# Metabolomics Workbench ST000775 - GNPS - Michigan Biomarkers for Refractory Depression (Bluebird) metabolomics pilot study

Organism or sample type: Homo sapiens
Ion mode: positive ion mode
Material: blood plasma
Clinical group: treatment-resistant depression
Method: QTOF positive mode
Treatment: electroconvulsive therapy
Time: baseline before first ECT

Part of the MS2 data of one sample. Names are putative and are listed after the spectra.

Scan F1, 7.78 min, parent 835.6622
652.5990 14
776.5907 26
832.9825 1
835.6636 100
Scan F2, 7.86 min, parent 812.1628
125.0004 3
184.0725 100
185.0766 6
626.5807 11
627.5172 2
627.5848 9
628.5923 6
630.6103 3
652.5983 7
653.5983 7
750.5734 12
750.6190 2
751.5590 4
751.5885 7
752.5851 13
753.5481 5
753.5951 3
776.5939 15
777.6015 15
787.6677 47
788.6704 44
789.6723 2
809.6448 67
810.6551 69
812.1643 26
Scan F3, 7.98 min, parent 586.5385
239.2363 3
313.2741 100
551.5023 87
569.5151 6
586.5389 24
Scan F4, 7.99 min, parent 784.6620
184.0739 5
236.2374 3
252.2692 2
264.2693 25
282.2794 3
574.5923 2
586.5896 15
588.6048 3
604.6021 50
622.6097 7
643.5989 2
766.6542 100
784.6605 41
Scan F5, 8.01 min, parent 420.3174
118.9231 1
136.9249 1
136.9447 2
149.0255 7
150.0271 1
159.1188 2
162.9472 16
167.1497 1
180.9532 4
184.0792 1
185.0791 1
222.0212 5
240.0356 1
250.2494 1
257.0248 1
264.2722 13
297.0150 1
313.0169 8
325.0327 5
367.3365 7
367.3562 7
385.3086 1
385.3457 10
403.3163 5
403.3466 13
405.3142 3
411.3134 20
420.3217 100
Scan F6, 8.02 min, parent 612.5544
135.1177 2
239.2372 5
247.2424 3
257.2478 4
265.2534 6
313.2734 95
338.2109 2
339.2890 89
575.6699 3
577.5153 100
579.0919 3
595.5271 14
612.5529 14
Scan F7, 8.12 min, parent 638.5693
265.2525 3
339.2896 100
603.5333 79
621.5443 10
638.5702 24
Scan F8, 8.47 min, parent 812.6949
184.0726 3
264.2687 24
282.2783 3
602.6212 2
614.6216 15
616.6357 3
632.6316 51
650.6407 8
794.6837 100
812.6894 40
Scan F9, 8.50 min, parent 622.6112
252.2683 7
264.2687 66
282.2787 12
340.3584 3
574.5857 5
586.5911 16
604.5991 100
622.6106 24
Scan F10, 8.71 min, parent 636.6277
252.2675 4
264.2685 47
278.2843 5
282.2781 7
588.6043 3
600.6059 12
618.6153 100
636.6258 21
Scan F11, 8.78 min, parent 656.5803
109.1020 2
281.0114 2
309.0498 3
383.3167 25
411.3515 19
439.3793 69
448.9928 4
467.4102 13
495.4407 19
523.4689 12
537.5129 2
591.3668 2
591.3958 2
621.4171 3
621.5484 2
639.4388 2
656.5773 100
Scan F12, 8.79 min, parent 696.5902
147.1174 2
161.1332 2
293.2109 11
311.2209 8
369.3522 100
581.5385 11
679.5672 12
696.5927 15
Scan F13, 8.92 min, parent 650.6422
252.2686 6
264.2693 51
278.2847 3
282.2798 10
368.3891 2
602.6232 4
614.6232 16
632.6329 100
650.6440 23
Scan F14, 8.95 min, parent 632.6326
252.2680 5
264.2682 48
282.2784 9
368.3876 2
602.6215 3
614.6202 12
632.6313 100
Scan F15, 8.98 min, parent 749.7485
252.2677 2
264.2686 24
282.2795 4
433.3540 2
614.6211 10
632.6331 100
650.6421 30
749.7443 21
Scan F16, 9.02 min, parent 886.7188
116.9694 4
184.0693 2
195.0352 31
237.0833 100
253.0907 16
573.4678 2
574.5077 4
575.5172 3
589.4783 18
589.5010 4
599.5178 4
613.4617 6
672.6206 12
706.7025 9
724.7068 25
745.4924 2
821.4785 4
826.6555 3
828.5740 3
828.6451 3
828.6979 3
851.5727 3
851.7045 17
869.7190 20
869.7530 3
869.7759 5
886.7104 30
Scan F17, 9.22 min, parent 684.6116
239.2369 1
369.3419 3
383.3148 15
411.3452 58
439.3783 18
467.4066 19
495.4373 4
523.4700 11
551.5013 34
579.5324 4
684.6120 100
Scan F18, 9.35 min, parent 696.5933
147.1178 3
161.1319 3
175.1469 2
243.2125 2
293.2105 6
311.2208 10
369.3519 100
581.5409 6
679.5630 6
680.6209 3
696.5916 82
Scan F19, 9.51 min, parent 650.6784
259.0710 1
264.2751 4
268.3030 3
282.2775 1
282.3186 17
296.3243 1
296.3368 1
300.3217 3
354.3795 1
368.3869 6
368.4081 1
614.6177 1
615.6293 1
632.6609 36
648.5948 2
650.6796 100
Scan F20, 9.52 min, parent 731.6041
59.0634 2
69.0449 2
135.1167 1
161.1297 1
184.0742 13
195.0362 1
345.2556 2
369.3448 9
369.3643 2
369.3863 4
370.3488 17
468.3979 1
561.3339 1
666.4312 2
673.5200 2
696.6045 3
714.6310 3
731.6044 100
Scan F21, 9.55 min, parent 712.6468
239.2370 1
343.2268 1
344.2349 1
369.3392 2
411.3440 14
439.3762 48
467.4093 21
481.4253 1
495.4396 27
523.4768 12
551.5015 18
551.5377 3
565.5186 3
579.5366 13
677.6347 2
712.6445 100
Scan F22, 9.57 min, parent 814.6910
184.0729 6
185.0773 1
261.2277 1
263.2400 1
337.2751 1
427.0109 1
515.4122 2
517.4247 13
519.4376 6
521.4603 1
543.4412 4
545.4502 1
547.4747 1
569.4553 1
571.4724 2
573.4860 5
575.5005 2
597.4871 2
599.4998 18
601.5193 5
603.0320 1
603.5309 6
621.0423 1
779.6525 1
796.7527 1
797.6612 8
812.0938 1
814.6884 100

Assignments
F1 (835.6622): [M+Na]+ of SM 42:2;O2, C47H93N2O6P.
Peak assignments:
835.6636 precursor
776.5907 C44H84NNaO6P+
F2 (812.1628): No confident match or formula.
F3 (586.5385): Level 3: DG 16:0_16:0 | C35H68O5 | [M+NH4]+. The spectrum gives chain length, not branching or attachment site.
Peak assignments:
586.5389 precursor
569.5151 C35H69O5+
551.5023 C35H67O4+
313.2741 C19H37O3+
F4 (784.6620): Ion C46H90NO8+, likely [M+H]+ of C46H89NO8; structure open. Class: Sphingolipids.
Peak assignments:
784.6605 precursor
766.6542 C46H88NO7+
604.6021 C40H78NO2+
264.2693 C18H34N+
F5 (420.3174): No confident match or formula.
F6 (612.5544): Lipid: DG 16:0_18:1 (C37H70O5, [M+NH4]+). Chain lengths come from the fragments; sn-positions and double-bond positions are open.
Peak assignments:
612.5529 precursor
339.2890 C21H39O3+
313.2734 C19H37O3+
265.2534 C18H33O+
239.2372 C16H31O+
F7 (638.5693): [M+NH4]+ of DG 18:1_18:1, C39H72O5 (rule-based lipid annotation).
Peak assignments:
638.5702 precursor
621.5443 C39H73O5+
603.5333 C39H71O4+
339.2896 C21H39O3+
F8 (812.6949): Ion C48H94NO8+, likely [M+H]+ of C48H93NO8; structure open. Class: Sphingolipids.
Peak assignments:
794.6837 C48H92NO7+
632.6316 C42H82NO2+
614.6216 C42H80NO+
264.2687 C18H34N+
F9 (622.6112): Head-group and chain ions give ceramide: Cer 18:1;O2/22:0, C40H79NO3, [M+H]+.
Peak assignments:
622.6106 precursor
586.5911 C40H76NO+
282.2787 C18H36NO+
264.2687 C18H34N+
252.2683 C17H34N+
F10 (636.6277): ceramide; Cer 18:1;O2/23:0; C41H81NO3; [M+H]+.
Peak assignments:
636.6258 precursor
600.6059 C41H78NO+
282.2781 C18H36NO+
278.2843 C19H36N+
264.2685 C18H34N+
F11 (656.5803): [M+NH4]+ of TG 36:0, C39H74O6 (rule-based lipid annotation).
Peak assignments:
656.5773 precursor
495.4407 C31H59O4+
467.4102 C29H55O4+
439.3793 C27H51O4+
383.3167 C23H43O4+
F12 (696.5902): Ion C45H78NO4+, likely [M+NH4]+ of C45H74O4; structure open. Class: Steroids and steroid derivatives.
Peak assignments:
696.5927 precursor
679.5672 C45H75O4+
369.3522 C27H45+
311.2209 C18H31O4+
293.2109 C18H29O3+
F13 (650.6422): [M+H]+ of Cer 18:1;O2/24:0, C42H83NO3 (rule-based lipid annotation). Co-elutes with F15, which gives this ion as a fragment: possibly formed in the source.
Peak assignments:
650.6440 precursor
632.6329 C42H82NO2+
614.6232 C42H80NO+
602.6232 C41H80NO+
282.2798 C18H36NO+
264.2693 C18H34N+
252.2686 C17H34N+
F14 (632.6326): Ion formula C42H82NO2+; adduct and structure open.
Peak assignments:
632.6313 precursor
602.6215 C41H80NO+
282.2784 C18H36NO+
264.2682 C18H34N+
252.2680 C17H34N+
F15 (749.7485): [M+NH4]+ of Cer 48:2;O2, C48H93NO3.
Peak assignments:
749.7443 precursor
650.6421 C42H84NO3+
632.6331 C42H82NO2+
264.2686 C18H34N+
F16 (886.7188): No annotation.
F17 (684.6116): Lipid: TG 38:0 (C41H78O6, [M+NH4]+).
Peak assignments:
684.6120 precursor
579.5324 C37H71O4+
551.5013 C35H67O4+
523.4700 C33H63O4+
439.3783 C27H51O4+
411.3452 C25H47O4+
383.3148 C23H43O4+
F18 (696.5933): Ion C45H78NO4+, likely [M+NH4]+ of C45H74O4; structure open. Class: Steroids and steroid derivatives.
Peak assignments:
696.5916 precursor
369.3519 C27H45+
311.2208 C18H31O4+
293.2105 C18H29O3+
F19 (650.6784): Unassigned.
F20 (731.6041): SM 36:1;O2, C41H83N2O6P, [M+H]+; sphingomyelin by its class-specific fragments.
Peak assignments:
731.6044 precursor
370.3488 C26H44N+
369.3863 C23H49N2O+
184.0742 C5H15NO4P+
161.1297 C7H17N2O2+
135.1167 C10H15+
69.0449 C3H5N2+
F21 (712.6468): Level 3: TG 40:0 | C43H82O6 | [M+NH4]+.
Peak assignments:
712.6445 precursor
579.5366 C37H71O4+
565.5186 C36H69O4+
551.5377 C36H71O3+
551.5015 C35H67O4+
495.4396 C31H59O4+
467.4093 C29H55O4+
F22 (814.6910): Level 3: TG 48:5 | C51H88O6 | [M+NH4]+. Only the total of carbons and double bonds is known.
Peak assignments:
814.6884 precursor
779.6525 C51H87O5+
601.5193 C39H69O4+
597.4871 C39H65O4+
573.4860 C37H65O4+
571.4724 C37H63O4+
547.4747 C35H63O4+
543.4412 C35H59O4+
517.4247 C33H57O4+
515.4122 C33H55O4+
337.2751 C21H37O3+
